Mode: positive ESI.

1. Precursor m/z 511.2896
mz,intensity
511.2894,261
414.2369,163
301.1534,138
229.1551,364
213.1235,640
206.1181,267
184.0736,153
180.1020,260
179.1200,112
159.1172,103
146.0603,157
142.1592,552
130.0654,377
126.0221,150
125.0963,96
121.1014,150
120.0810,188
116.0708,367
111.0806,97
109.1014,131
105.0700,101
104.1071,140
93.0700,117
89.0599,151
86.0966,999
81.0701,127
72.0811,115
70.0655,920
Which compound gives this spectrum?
C26H40N4NaO5+; most likely C26H40N4O5 as [M+Na]+. No structure assigned. This ion alone may not settle the call. Retention time: 182 s.
Peak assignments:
70.0655 = C4H8N+
72.0811 = C4H10N+
81.0701 = C6H9+
86.0966 = C5H12N+
93.0700 = C7H9+
104.1071 = C5H14NO+
105.0700 = C8H9+
109.1014 = C8H13+
111.0806 = C7H11O+
116.0708 = C5H10NO2+
120.0810 = C8H10N+
125.0963 = C8H13O+
130.0654 = C9H8N+
142.1592 = C9H20N+
146.0603 = C9H8NO+
159.1172 = C12H15+
180.1020 = C10H14NO2+
184.0736 = C10H11NNaO+
206.1181 = C12H16NO2+
213.1235 = C10H17N2O3+
229.1551 = C11H21N2O3+
301.1534 = C15H22N2NaO3+
414.2369 = C21H33N3NaO4+ (C5H7NO lost)
511.2894 = C26H40N4NaO5+ (precursor)

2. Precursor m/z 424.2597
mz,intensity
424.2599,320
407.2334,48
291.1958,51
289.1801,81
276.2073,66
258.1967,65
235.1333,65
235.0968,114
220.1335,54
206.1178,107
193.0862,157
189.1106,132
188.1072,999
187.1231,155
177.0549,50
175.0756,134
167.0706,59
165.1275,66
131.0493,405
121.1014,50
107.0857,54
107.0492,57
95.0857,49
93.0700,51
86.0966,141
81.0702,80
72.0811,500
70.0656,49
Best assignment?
C25H34N3O3+; most likely C25H33N3O3 as [M+H]+. No structure assigned. Retention time: 181 s.
Peak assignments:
70.0656 = C4H8N+
72.0811 = C4H10N+
81.0702 = C6H9+
86.0966 = C5H12N+
93.0700 = C7H9+
95.0857 = C7H11+
107.0492 = C7H7O+
107.0857 = C8H11+
131.0493 = C9H7O+
165.1275 = C11H17O+
167.0706 = C9H11O3+
175.0756 = C11H11O2+
177.0549 = C10H9O3+
187.1231 = C12H15N2+
188.1072 = C12H14NO+
193.0862 = C11H13O3+
206.1178 = C12H16NO2+
220.1335 = C13H18NO2+
235.1333 = C14H19O3+ (C11H15N3 lost)
258.1967 = C16H24N3+ (C9H10O3 lost)
276.2073 = C16H26N3O+ (C9H8O2 lost)
289.1801 = C18H25O3+ (C7H9N3 lost)
291.1958 = C18H27O3+ (C7H7N3 lost)
407.2334 = C25H31N2O3+ (NH3 lost)
424.2599 = C25H34N3O3+ (precursor)

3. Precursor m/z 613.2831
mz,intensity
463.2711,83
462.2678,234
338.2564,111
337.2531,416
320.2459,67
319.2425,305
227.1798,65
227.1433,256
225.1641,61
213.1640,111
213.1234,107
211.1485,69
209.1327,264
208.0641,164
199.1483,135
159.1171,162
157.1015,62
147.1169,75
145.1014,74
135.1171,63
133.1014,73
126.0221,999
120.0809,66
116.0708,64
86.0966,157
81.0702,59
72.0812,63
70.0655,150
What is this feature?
C26H49N2O10S2+; most likely C26H45NO10S2 as [M+NH4]+. No structure assigned. Likely class: Steroids and steroid derivatives. Retention time: 180 s.
Chance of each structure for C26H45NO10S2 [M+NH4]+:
CC(CCC(=O)NCCS(=O)(=O)O)C1CCC2C3C(OS(=O)(=O)O)C(O)C4CC(O)CCC4(C)C3CCC12C: 0.14
none of these: 0.86
Peak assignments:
70.0655 = C4H8N+
72.0812 = C4H10N+
81.0702 = C6H9+
86.0966 = C5H12N+
116.0708 = C5H10NO2+
120.0809 = C8H10N+
126.0221 = C2H8NO3S+
133.1014 = C10H13+
135.1171 = C10H15+
145.1014 = C11H13+
147.1169 = C11H15+
157.1015 = C12H13+
159.1171 = C12H15+
199.1483 = C15H19+
208.0641 = C7H14NO4S+
211.1485 = C16H19+
213.1234 = C10H17N2O3+
213.1640 = C16H21+
225.1641 = C17H21+
227.1433 = C16H19O+
227.1798 = C17H23+

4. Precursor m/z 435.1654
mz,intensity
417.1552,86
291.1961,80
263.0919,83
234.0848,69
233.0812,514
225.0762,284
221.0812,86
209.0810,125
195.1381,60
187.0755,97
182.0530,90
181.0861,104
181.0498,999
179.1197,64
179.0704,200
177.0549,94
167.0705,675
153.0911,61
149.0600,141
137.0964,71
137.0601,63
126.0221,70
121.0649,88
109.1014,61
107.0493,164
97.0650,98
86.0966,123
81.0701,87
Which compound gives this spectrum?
Ion C22H27O9+; neutral C22H26O9, RDBE 10; structure open. Retention time: 181 s.
Peak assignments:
81.0701 = C6H9+
97.0650 = C6H9O+
107.0493 = C7H7O+
109.1014 = C8H13+
121.0649 = C8H9O+
137.0601 = C8H9O2+
137.0964 = C9H13O+
149.0600 = C9H9O2+
153.0911 = C9H13O2+
167.0705 = C9H11O3+
177.0549 = C10H9O3+
179.0704 = C10H11O3+
181.0498 = C9H9O4+
181.0861 = C10H13O3+
187.0755 = C12H11O2+
195.1381 = C12H19O2+
209.0810 = C11H13O4+
221.0812 = C12H13O4+
225.0762 = C11H13O5+
233.0812 = C13H13O4+
263.0919 = C14H15O5+ (C8H12O4 lost)
417.1552 = C22H25O8+ (H2O lost)

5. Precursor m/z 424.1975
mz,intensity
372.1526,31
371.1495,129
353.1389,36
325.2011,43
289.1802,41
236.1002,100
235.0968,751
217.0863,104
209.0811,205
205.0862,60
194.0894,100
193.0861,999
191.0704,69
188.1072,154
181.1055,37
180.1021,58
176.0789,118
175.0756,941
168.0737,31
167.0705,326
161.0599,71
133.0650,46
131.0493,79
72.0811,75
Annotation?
C21H30NO8+; most likely C21H26O8 as [M+NH4]+. No structure assigned. Retention time: 179 s.
Peak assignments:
131.0493 = C9H7O+
133.0650 = C9H9O+
161.0599 = C10H9O2+
167.0705 = C9H11O3+
175.0756 = C11H11O2+
180.1021 = C10H14NO2+
188.1072 = C12H14NO+
191.0704 = C11H11O3+
193.0861 = C11H13O3+
205.0862 = C12H13O3+
209.0811 = C11H13O4+
217.0863 = C13H13O3+
235.0968 = C13H15O4+ (C8H15NO4 lost)
289.1802 = C18H25O3+ (C3H5NO5 lost)
325.2011 = C18H29O5+ (C3HNO3 lost)
371.1495 = C21H23O6+ (2 H2O + NH3 lost)

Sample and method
Sample origin: Mus musculus
Instrument: Q Exactive
Preparation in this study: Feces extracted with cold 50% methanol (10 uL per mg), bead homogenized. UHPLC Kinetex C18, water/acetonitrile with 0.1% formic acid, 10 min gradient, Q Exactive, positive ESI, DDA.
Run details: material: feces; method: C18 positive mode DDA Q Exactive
Dataset: Maternal Infant Mouse Antibiotics
